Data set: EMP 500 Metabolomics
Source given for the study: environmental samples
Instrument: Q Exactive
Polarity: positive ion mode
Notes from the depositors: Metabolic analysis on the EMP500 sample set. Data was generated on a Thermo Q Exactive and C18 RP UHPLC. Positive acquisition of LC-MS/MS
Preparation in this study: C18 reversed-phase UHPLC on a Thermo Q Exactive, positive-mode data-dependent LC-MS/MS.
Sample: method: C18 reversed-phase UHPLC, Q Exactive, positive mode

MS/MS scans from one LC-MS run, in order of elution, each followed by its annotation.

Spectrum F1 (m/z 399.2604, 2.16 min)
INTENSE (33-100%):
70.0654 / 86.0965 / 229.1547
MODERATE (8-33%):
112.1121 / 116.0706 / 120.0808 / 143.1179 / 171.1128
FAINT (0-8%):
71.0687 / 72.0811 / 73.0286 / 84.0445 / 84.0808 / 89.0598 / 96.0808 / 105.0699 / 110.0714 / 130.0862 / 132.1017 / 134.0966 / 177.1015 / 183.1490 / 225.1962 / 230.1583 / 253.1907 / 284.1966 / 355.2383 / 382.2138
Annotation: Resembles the [M+H]+ spectrum of diprotin A (CCC(C)C(N)C(=O)N1CCCC1C(=O)NC(C(=O)O)C(C)CC, m/z 342.2387); the precursor differs by +C2H3NO. 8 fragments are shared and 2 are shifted. Likely C19H34N4O5, observed as [M+H]+. The link is tentative.
Peaks: 229.1547 = C11H21N2O3+; 183.1490 = C10H19N2O+; 143.1179 = C7H15N2O+; 132.1017 = C6H14NO2+; 116.0706 = C5H10NO2+; 86.0965 = C5H12N+; 84.0808 = C5H10N+; 84.0445 = C4H6NO+; 72.0811 = C4H10N+; 70.0654 = C4H8N+

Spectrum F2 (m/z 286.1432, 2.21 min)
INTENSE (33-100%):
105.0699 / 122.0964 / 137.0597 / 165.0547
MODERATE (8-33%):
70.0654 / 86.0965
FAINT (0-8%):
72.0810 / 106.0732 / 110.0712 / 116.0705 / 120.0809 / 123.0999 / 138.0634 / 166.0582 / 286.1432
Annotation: Likely formula C17H19NO3 ([M+H]+, ion C17H20NO3+).
Candidates for C17H19NO3 [M+H]+, with the chance of each: 2-(4-methoxyphenyl)-2-(2-phenylethylamino)acetic acid, COc1ccc(C(NCCc2ccccc2)C(=O)O)cc1 (0.04); 6-methoxy-2-(2-phenylethyl)-1,3-dihydroisoindole-1,4-diol, COc1cc(O)c2c(c1)C(O)N(CCc1ccccc1)C2 (0.03); COC(=O)C(NCCc1ccccc1)c1ccc(O)cc1 (in silico) (0.03); not listed (0.90)
Peaks: 286.1432 = C17H20NO3+ precursor; 165.0547 = C9H9O3+; 137.0597 = C8H9O2+; 122.0964 = C8H12N+; 105.0699 = C8H9+; 86.0965 = C5H12N+; 70.0654 = C4H8N+

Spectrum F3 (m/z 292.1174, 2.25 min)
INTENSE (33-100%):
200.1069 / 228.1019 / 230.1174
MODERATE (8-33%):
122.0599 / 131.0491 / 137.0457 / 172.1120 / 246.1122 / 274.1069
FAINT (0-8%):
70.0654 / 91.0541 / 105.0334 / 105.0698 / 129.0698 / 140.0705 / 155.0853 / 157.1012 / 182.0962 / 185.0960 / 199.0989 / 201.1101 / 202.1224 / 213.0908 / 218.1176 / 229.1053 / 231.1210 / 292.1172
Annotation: Likely formula C15H17NO5 ([M+H]+, ion C15H18NO5+).
Peaks: 292.1172 = C15H18NO5+ precursor; 274.1069 = C15H16NO4+; 246.1122 = C14H16NO3+; 230.1174 = C14H16NO2+; 228.1019 = C14H14NO2+; 218.1176 = C13H16NO2+; 202.1224 = C13H16NO+; 200.1069 = C13H14NO+; 172.1120 = C12H14N+; 140.0705 = C7H10NO2+; 131.0491 = C9H7O+; 129.0698 = C10H9+; 122.0599 = C7H8NO+; 105.0334 = C7H5O+; 91.0541 = C7H7+

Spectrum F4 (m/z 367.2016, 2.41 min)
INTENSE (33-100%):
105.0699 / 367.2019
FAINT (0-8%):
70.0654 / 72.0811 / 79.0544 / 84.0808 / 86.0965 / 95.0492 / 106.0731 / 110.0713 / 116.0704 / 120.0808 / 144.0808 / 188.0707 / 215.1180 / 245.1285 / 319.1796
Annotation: Composition C22H27N2O3+; not identified further.
Peaks: 367.2019 = C22H27N2O3+ precursor; 319.1796 = C21H23N2O+; 245.1285 = C14H17N2O2+; 215.1180 = C13H15N2O+; 105.0699 = C8H9+; 86.0965 = C5H12N+; 72.0811 = C4H10N+; 70.0654 = C4H8N+

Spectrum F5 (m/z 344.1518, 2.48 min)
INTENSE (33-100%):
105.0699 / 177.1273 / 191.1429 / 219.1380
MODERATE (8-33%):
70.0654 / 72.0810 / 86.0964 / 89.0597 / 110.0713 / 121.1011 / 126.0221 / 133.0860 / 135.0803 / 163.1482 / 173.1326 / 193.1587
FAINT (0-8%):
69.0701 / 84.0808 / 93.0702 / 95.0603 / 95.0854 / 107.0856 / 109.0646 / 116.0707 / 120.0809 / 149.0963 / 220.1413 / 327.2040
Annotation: Composition C16H26NO5S+; not identified further.
Peaks: 219.1380 = C14H19O2+; 193.1587 = C13H21O+; 191.1429 = C13H19O+; 177.1273 = C12H17O+; 173.1326 = C13H17+; 163.1482 = C12H19+; 149.0963 = C10H13O+; 135.0803 = C9H11O+; 133.0860 = C6H13O3+; 126.0221 = C2H8NO3S+; 121.1011 = C9H13+; 120.0809 = C8H10N+; 116.0707 = C5H10NO2+; 109.0646 = C7H9O+; 107.0856 = C8H11+; 105.0699 = C8H9+; 95.0854 = C7H11+; 93.0702 = C7H9+; 89.0597 = C4H9O2+; 86.0964 = C5H12N+; 84.0808 = C5H10N+; 72.0810 = C4H10N+; 70.0654 = C4H8N+; 69.0701 = C5H9+

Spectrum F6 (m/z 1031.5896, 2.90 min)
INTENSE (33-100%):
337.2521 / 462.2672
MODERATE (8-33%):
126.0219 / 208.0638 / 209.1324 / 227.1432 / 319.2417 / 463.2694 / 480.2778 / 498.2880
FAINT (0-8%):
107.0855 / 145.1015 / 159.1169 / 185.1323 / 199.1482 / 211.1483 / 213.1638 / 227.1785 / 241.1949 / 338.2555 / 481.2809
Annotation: Composition C52H91N2O14S2+; not identified further.
Candidates for C26H45NO7S [2M+H]+, with the chance of each: Taurocholic acid, CC(CCC(=O)NCCS(=O)(=O)O)C1CCC2C3C(O)CC4CC(O)CCC4(C)C3CC(O)C12C (0.30); not listed (0.70)
Peaks: 498.2880 = C26H44NO6S+; 480.2778 = C26H42NO5S+; 462.2672 = C26H40NO4S+; 227.1785 = C17H23+; 227.1432 = C16H19O+; 213.1638 = C16H21+; 208.0638 = C7H14NO4S+; 199.1482 = C15H19+; 159.1169 = C12H15+; 126.0219 = C2H8NO3S+

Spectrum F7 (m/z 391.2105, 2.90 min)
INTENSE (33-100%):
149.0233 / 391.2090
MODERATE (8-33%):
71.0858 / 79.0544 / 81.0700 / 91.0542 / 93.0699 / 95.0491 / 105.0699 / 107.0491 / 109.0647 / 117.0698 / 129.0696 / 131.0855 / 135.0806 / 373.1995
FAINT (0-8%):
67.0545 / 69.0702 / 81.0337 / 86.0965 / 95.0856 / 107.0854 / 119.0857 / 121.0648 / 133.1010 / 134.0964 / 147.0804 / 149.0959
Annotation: Precursor ion composition C22H31O6+; no structure assigned.
Peaks: 391.2090 = C22H31O6+ precursor; 373.1995 = C22H29O5+; 149.0959 = C10H13O+; 149.0233 = C8H5O3+; 147.0804 = C10H11O+; 135.0806 = C9H11O+; 133.1010 = C10H13+; 131.0855 = C10H11+; 129.0696 = C10H9+; 121.0648 = C8H9O+; 119.0857 = C9H11+; 117.0698 = C9H9+; 109.0647 = C7H9O+; 107.0854 = C8H11+; 107.0491 = C7H7O+; 105.0699 = C8H9+; 95.0856 = C7H11+; 95.0491 = C6H7O+; 93.0699 = C7H9+; 91.0542 = C7H7+; 81.0700 = C6H9+; 81.0337 = C5H5O+; 79.0544 = C6H7+; 71.0858 = C5H11+; 69.0702 = C5H9+; 67.0545 = C5H7+

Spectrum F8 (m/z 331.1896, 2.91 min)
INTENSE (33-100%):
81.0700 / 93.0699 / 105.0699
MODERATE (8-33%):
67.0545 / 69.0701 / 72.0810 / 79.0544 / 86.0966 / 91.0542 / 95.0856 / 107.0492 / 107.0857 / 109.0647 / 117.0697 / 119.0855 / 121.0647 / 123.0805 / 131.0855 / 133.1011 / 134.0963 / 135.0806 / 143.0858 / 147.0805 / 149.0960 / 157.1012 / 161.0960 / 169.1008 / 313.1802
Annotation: Precursor ion composition C20H27O4+; no structure assigned.
Peaks: 313.1802 = C20H25O3+; 169.1008 = C13H13+; 161.0960 = C11H13O+; 157.1012 = C12H13+; 149.0960 = C10H13O+; 147.0805 = C10H11O+; 143.0858 = C11H11+; 135.0806 = C9H11O+; 133.1011 = C10H13+; 131.0855 = C10H11+; 123.0805 = C8H11O+; 121.0647 = C8H9O+; 119.0855 = C9H11+; 117.0697 = C9H9+; 109.0647 = C7H9O+; 107.0857 = C8H11+; 107.0492 = C7H7O+; 105.0699 = C8H9+; 95.0856 = C7H11+; 93.0699 = C7H9+; 91.0542 = C7H7+; 81.0700 = C6H9+; 79.0544 = C6H7+; 69.0701 = C5H9+; 67.0545 = C5H7+

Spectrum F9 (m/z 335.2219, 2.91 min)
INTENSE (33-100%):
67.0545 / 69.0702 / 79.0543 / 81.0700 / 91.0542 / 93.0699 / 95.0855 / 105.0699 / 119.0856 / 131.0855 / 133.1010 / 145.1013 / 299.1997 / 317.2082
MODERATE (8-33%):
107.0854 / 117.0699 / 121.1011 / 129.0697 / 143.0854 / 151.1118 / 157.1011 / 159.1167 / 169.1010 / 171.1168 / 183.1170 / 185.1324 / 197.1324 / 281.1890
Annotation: Composition C20H31O4+; not identified further.
Peaks: 299.1997 = C20H27O2+; 281.1890 = C20H25O+; 185.1324 = C14H17+; 183.1170 = C14H15+; 171.1168 = C13H15+; 169.1010 = C13H13+; 159.1167 = C12H15+; 157.1011 = C12H13+; 151.1118 = C10H15O+; 145.1013 = C11H13+; 143.0854 = C11H11+; 133.1010 = C10H13+; 131.0855 = C10H11+; 129.0697 = C10H9+; 121.1011 = C9H13+; 119.0856 = C9H11+; 117.0699 = C9H9+; 107.0854 = C8H11+; 105.0699 = C8H9+; 95.0855 = C7H11+; 93.0699 = C7H9+; 91.0542 = C7H7+; 81.0700 = C6H9+; 79.0543 = C6H7+; 69.0702 = C5H9+; 67.0545 = C5H7+

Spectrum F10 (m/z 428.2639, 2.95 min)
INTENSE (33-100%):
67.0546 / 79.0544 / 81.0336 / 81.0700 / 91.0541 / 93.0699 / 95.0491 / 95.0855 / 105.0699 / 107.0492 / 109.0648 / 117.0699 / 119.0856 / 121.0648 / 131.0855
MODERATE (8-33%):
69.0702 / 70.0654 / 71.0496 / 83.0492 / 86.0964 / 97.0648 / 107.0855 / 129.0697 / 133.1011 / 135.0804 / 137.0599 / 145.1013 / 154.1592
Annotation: Composition C22H38NO7+; not identified further.
Peaks: 154.1592 = C10H20N+; 145.1013 = C11H13+; 137.0599 = C8H9O2+; 135.0804 = C9H11O+; 133.1011 = C10H13+; 131.0855 = C10H11+; 129.0697 = C10H9+; 121.0648 = C8H9O+; 119.0856 = C9H11+; 117.0699 = C9H9+; 109.0648 = C7H9O+; 107.0855 = C8H11+; 107.0492 = C7H7O+; 105.0699 = C8H9+; 97.0648 = C6H9O+; 95.0855 = C7H11+; 95.0491 = C6H7O+; 93.0699 = C7H9+; 91.0541 = C7H7+; 83.0492 = C5H7O+; 81.0700 = C6H9+; 81.0336 = C5H5O+; 79.0544 = C6H7+; 71.0496 = C4H7O+; 69.0702 = C5H9+; 67.0546 = C5H7+

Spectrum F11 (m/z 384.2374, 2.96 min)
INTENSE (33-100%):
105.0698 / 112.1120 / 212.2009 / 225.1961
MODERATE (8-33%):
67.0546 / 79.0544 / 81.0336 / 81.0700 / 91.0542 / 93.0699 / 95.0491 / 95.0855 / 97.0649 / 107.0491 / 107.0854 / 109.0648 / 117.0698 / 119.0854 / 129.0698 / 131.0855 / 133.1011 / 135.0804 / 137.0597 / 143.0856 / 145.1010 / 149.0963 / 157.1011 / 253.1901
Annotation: Composition C20H34NO6+; not identified further.
Peaks: 212.2009 = C13H26NO+; 157.1011 = C12H13+; 149.0963 = C10H13O+; 145.1010 = C11H13+; 143.0856 = C11H11+; 137.0597 = C8H9O2+; 135.0804 = C9H11O+; 133.1011 = C10H13+; 131.0855 = C10H11+; 129.0698 = C10H9+; 119.0854 = C9H11+; 117.0698 = C9H9+; 109.0648 = C7H9O+; 107.0854 = C8H11+; 107.0491 = C7H7O+; 105.0698 = C8H9+; 97.0649 = C6H9O+; 95.0855 = C7H11+; 95.0491 = C6H7O+; 93.0699 = C7H9+; 91.0542 = C7H7+; 81.0700 = C6H9+; 81.0336 = C5H5O+; 79.0544 = C6H7+; 67.0546 = C5H7+

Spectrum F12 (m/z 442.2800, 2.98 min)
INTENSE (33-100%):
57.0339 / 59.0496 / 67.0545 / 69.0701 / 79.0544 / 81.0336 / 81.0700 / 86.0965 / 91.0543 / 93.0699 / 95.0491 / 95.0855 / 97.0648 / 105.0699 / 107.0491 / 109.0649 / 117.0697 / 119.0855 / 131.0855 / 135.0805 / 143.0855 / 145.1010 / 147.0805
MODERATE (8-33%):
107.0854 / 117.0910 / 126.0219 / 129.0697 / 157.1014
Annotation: Composition C23H40NO7+; not identified further.
Peaks: 157.1014 = C12H13+; 147.0805 = C10H11O+; 145.1010 = C11H13+; 143.0855 = C11H11+; 135.0805 = C9H11O+; 131.0855 = C10H11+; 129.0697 = C10H9+; 119.0855 = C9H11+; 117.0910 = C6H13O2+; 117.0697 = C9H9+; 109.0649 = C7H9O+; 107.0854 = C8H11+; 107.0491 = C7H7O+; 105.0699 = C8H9+; 97.0648 = C6H9O+; 95.0855 = C7H11+; 95.0491 = C6H7O+; 93.0699 = C7H9+; 91.0543 = C7H7+; 81.0700 = C6H9+; 81.0336 = C5H5O+; 79.0544 = C6H7+; 69.0701 = C5H9+; 67.0545 = C5H7+; 59.0496 = C3H7O+; 57.0339 = C3H5O+

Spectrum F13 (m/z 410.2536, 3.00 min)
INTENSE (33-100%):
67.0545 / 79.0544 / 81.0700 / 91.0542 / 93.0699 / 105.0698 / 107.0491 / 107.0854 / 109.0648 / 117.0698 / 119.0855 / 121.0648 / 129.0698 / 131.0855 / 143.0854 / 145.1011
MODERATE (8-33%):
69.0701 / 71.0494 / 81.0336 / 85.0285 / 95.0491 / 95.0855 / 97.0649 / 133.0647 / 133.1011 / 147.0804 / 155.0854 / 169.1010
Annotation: Likely formula C22H32O6 ([M+NH4]+, ion C22H36NO6+).
Peaks: 169.1010 = C13H13+; 155.0854 = C12H11+; 147.0804 = C10H11O+; 145.1011 = C11H13+; 143.0854 = C11H11+; 133.1011 = C10H13+; 133.0647 = C9H9O+; 131.0855 = C10H11+; 129.0698 = C10H9+; 121.0648 = C8H9O+; 119.0855 = C9H11+; 117.0698 = C9H9+; 109.0648 = C7H9O+; 107.0854 = C8H11+; 107.0491 = C7H7O+; 105.0698 = C8H9+; 97.0649 = C6H9O+; 95.0855 = C7H11+; 95.0491 = C6H7O+; 93.0699 = C7H9+; 91.0542 = C7H7+; 85.0285 = C4H5O2+; 81.0700 = C6H9+; 81.0336 = C5H5O+; 79.0544 = C6H7+; 71.0494 = C4H7O+; 69.0701 = C5H9+; 67.0545 = C5H7+

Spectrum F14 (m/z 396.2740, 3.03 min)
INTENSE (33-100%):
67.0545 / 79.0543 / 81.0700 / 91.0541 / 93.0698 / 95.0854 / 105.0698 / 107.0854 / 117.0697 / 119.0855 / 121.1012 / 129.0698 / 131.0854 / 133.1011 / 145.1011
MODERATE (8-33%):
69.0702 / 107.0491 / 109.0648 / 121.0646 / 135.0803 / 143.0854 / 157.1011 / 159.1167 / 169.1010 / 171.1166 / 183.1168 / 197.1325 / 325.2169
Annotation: Composition C22H38NO5+; not identified further.
Peaks: 325.2169 = C22H29O2+; 197.1325 = C15H17+; 183.1168 = C14H15+; 171.1166 = C13H15+; 169.1010 = C13H13+; 159.1167 = C12H15+; 157.1011 = C12H13+; 145.1011 = C11H13+; 143.0854 = C11H11+; 135.0803 = C9H11O+; 133.1011 = C10H13+; 131.0854 = C10H11+; 129.0698 = C10H9+; 121.1012 = C9H13+; 121.0646 = C8H9O+; 119.0855 = C9H11+; 117.0697 = C9H9+; 109.0648 = C7H9O+; 107.0854 = C8H11+; 107.0491 = C7H7O+; 105.0698 = C8H9+; 95.0854 = C7H11+; 93.0698 = C7H9+; 91.0541 = C7H7+; 81.0700 = C6H9+; 79.0543 = C6H7+; 69.0702 = C5H9+; 67.0545 = C5H7+

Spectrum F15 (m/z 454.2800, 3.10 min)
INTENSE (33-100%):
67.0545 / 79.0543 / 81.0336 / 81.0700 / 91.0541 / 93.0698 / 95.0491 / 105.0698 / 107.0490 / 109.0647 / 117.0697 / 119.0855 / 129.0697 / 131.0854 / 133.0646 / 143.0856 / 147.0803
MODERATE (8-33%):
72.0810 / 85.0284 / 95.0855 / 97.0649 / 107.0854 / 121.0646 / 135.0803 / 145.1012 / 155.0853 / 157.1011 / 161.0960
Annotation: Composition C24H40NO7+; not identified further.
Peaks: 161.0960 = C11H13O+; 157.1011 = C12H13+; 155.0853 = C12H11+; 147.0803 = C10H11O+; 145.1012 = C11H13+; 143.0856 = C11H11+; 135.0803 = C9H11O+; 133.0646 = C9H9O+; 131.0854 = C10H11+; 129.0697 = C10H9+; 121.0646 = C8H9O+; 119.0855 = C9H11+; 117.0697 = C9H9+; 109.0647 = C7H9O+; 107.0854 = C8H11+; 107.0490 = C7H7O+; 105.0698 = C8H9+; 97.0649 = C6H9O+; 95.0855 = C7H11+; 95.0491 = C6H7O+; 93.0698 = C7H9+; 91.0541 = C7H7+; 85.0284 = C4H5O2+; 81.0700 = C6H9+; 81.0336 = C5H5O+; 79.0543 = C6H7+; 67.0545 = C5H7+

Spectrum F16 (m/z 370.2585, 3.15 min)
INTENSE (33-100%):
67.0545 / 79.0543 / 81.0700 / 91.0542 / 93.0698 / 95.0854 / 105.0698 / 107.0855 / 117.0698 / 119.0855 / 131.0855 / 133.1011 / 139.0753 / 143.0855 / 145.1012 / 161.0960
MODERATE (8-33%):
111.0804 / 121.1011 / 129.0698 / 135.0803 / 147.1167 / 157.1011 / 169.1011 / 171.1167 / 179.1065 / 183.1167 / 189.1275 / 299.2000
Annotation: Level 3: related to the [M+NH4]+ ion of 7-hydroxy-1,4a-dimethyl-9-oxo-7-propan-2-yl-2,3,4,4b,5,6,10,10a-octahydrophenanthrene-1-carboxylic acid, CC(C)C1(O)C=C2C(=O)CC3C(C)(C(=O)O)CCCC3(C)C2CC1, with +H2O (+18.0106 Da). 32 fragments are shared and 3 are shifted. That gives C20H36NO5+. The link is tentative.
Peaks: 189.1275 = C13H17O+; 183.1167 = C14H15+; 171.1167 = C13H15+; 169.1011 = C13H13+; 161.0960 = C11H13O+; 157.1011 = C12H13+; 147.1167 = C11H15+; 145.1012 = C11H13+; 143.0855 = C11H11+; 139.0753 = C8H11O2+; 135.0803 = C9H11O+; 133.1011 = C10H13+; 131.0855 = C10H11+; 129.0698 = C10H9+; 121.1011 = C9H13+; 119.0855 = C9H11+; 117.0698 = C9H9+; 111.0804 = C7H11O+; 107.0855 = C8H11+; 105.0698 = C8H9+; 95.0854 = C7H11+; 93.0698 = C7H9+; 91.0542 = C7H7+; 81.0700 = C6H9+; 79.0543 = C6H7+; 67.0545 = C5H7+

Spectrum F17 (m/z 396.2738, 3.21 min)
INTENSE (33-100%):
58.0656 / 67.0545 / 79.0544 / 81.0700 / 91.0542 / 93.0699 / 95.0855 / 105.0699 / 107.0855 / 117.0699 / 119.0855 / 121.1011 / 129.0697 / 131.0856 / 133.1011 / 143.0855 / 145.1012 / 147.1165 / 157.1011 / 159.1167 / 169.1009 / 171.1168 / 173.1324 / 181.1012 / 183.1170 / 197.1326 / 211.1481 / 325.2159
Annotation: Composition C22H38NO5+; not identified further.
Peaks: 325.2159 = C22H29O2+; 211.1481 = C16H19+; 197.1326 = C15H17+; 183.1170 = C14H15+; 181.1012 = C14H13+; 173.1324 = C13H17+; 171.1168 = C13H15+; 169.1009 = C13H13+; 159.1167 = C12H15+; 157.1011 = C12H13+; 147.1165 = C11H15+; 145.1012 = C11H13+; 143.0855 = C11H11+; 133.1011 = C10H13+; 131.0856 = C10H11+; 129.0697 = C10H9+; 121.1011 = C9H13+; 119.0855 = C9H11+; 117.0699 = C9H9+; 107.0855 = C8H11+; 105.0699 = C8H9+; 95.0855 = C7H11+; 93.0699 = C7H9+; 91.0542 = C7H7+; 81.0700 = C6H9+; 79.0544 = C6H7+; 67.0545 = C5H7+

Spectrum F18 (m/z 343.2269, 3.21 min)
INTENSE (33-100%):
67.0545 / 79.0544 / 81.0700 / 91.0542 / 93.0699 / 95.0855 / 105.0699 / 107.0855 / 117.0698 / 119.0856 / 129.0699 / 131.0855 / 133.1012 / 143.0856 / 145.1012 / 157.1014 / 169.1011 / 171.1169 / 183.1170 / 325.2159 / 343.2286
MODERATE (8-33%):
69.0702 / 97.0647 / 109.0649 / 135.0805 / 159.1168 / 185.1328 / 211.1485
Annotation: Composition C22H31O3+; not identified further.
Peaks: 343.2286 = C22H31O3+ precursor; 325.2159 = C22H29O2+; 211.1485 = C16H19+; 185.1328 = C14H17+; 183.1170 = C14H15+; 171.1169 = C13H15+; 169.1011 = C13H13+; 159.1168 = C12H15+; 157.1014 = C12H13+; 145.1012 = C11H13+; 143.0856 = C11H11+; 135.0805 = C9H11O+; 133.1012 = C10H13+; 131.0855 = C10H11+; 129.0699 = C10H9+; 119.0856 = C9H11+; 117.0698 = C9H9+; 109.0649 = C7H9O+; 107.0855 = C8H11+; 105.0699 = C8H9+; 97.0647 = C6H9O+; 95.0855 = C7H11+; 93.0699 = C7H9+; 91.0542 = C7H7+; 81.0700 = C6H9+; 79.0544 = C6H7+; 69.0702 = C5H9+; 67.0545 = C5H7+

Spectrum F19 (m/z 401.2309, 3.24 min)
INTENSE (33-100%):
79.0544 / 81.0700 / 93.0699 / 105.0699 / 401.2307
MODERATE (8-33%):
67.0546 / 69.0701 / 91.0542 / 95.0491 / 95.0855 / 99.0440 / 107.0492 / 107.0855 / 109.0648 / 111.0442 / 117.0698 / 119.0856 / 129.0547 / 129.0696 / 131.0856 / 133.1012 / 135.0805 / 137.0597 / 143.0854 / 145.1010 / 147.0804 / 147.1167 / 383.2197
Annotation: Likely formula C24H32O5 ([M+H]+, ion C24H33O5+).
Peaks: 401.2307 = C24H33O5+ precursor; 147.1167 = C11H15+; 147.0804 = C10H11O+; 145.1010 = C11H13+; 143.0854 = C11H11+; 137.0597 = C8H9O2+; 135.0805 = C9H11O+; 133.1012 = C10H13+; 131.0856 = C10H11+; 129.0696 = C10H9+; 129.0547 = C6H9O3+; 119.0856 = C9H11+; 117.0698 = C9H9+; 111.0442 = C6H7O2+; 109.0648 = C7H9O+; 107.0855 = C8H11+; 107.0492 = C7H7O+; 105.0699 = C8H9+; 99.0440 = C5H7O2+; 95.0855 = C7H11+; 95.0491 = C6H7O+; 93.0699 = C7H9+; 91.0542 = C7H7+; 81.0700 = C6H9+; 79.0544 = C6H7+; 69.0701 = C5H9+; 67.0546 = C5H7+

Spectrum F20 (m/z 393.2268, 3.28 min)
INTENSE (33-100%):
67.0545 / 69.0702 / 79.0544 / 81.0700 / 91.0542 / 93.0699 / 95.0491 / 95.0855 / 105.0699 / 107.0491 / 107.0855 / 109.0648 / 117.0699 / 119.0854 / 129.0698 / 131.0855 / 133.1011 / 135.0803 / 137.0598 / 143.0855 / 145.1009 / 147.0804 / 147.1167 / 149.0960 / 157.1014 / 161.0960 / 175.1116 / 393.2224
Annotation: Likely formula C22H32O6 ([M+H]+, ion C22H33O6+).
Peaks: 393.2224 = C22H33O6+ precursor; 175.1116 = C12H15O+; 161.0960 = C11H13O+; 157.1014 = C12H13+; 149.0960 = C10H13O+; 147.1167 = C11H15+; 147.0804 = C10H11O+; 145.1009 = C11H13+; 143.0855 = C11H11+; 137.0598 = C8H9O2+; 135.0803 = C9H11O+; 133.1011 = C10H13+; 131.0855 = C10H11+; 129.0698 = C10H9+; 119.0854 = C9H11+; 117.0699 = C9H9+; 109.0648 = C7H9O+; 107.0855 = C8H11+; 107.0491 = C7H7O+; 105.0699 = C8H9+; 95.0855 = C7H11+; 95.0491 = C6H7O+; 93.0699 = C7H9+; 91.0542 = C7H7+; 81.0700 = C6H9+; 79.0544 = C6H7+; 69.0702 = C5H9+; 67.0545 = C5H7+
